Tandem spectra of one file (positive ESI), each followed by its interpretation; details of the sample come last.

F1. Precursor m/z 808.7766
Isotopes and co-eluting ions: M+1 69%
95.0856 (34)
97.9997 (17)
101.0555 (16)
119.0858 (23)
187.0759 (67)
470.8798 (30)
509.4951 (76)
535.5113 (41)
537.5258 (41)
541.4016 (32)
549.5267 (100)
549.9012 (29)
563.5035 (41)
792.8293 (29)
Ion formula probably C51H102NO5+. Retention 13.0 min. Energy setting: 35.
Fragment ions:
  m/z 95.0856 C7H11+
  m/z 97.9997 C4H2O3+•
  m/z 119.0858 C9H11+
  m/z 509.4951 C33H65O3+
  m/z 537.5258 C35H69O3+
  m/z 549.5267 C36H69O3+

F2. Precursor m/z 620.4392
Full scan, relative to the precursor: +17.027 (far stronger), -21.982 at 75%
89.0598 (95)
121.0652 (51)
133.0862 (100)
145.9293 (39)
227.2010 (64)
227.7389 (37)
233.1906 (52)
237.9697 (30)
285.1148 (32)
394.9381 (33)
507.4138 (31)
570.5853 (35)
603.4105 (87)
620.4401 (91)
Composition C32H62NO10+; not identified further. Retention 13.1 min. Energy setting: 35.
Fragment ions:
  m/z 89.0598 C4H9O2+
  m/z 121.0652 C8H9O+
  m/z 227.2010 C14H27O2+
  m/z 233.1906 C16H25O+
  m/z 603.4105 C32H59O10+ loss of NH3
  m/z 620.4401 C32H62NO10+ precursor

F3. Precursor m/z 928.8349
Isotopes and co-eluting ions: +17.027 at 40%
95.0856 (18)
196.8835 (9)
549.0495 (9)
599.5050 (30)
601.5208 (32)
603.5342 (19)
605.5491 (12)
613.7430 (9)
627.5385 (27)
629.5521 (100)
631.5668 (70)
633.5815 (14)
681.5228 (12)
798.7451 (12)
Lipid: TG 56:4 (C59H106O6, [M+NH4]+). Retention 13.0 min. Energy setting: 35.
Fragment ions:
  m/z 95.0856 C7H11+
  m/z 599.5050 C39H67O4+
  m/z 601.5208 C39H69O4+
  m/z 603.5342 C39H71O4+
  m/z 605.5491 C39H73O4+
  m/z 629.5521 C41H73O4+
  m/z 631.5668 C41H75O4+
  m/z 633.5815 C41H77O4+
  m/z 798.7451 C53H98O4+•

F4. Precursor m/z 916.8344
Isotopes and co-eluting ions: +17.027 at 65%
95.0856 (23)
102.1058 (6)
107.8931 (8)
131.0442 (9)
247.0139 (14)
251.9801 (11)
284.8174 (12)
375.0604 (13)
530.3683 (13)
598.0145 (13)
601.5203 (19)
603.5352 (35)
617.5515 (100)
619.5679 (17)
Lipid: TG 55:3 (C58H106O6, [M+NH4]+). Retention 13.0 min. Energy setting: 35.
Fragment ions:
  m/z 95.0856 C7H11+
  m/z 601.5203 C39H69O4+
  m/z 603.5352 C39H71O4+
  m/z 617.5515 C40H73O4+
  m/z 619.5679 C40H75O4+

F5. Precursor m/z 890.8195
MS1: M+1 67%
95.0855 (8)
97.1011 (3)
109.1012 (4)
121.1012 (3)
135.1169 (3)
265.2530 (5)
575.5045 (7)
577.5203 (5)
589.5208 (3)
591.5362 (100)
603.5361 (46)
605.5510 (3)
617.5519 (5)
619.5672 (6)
Level 3: TG 53:2 | C56H104O6 | [M+NH4]+. Retention 13.1 min. Energy setting: 35.
Fragment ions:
  m/z 95.0855 C7H11+
  m/z 265.2530 C18H33O+
  m/z 575.5045 C37H67O4+
  m/z 577.5203 C37H69O4+
  m/z 591.5362 C38H71O4+
  m/z 603.5361 C39H71O4+
  m/z 617.5519 C40H73O4+
  m/z 619.5672 C40H75O4+

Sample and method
Organism: Homo sapiens
Acquired on: Obitrap ID-X Tribrid
Time: 219 days post-mortem
Decomposition stage: Skeletonised
Material: tibial bone
Method: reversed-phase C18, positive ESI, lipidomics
Clinical group: deceased body donor
Data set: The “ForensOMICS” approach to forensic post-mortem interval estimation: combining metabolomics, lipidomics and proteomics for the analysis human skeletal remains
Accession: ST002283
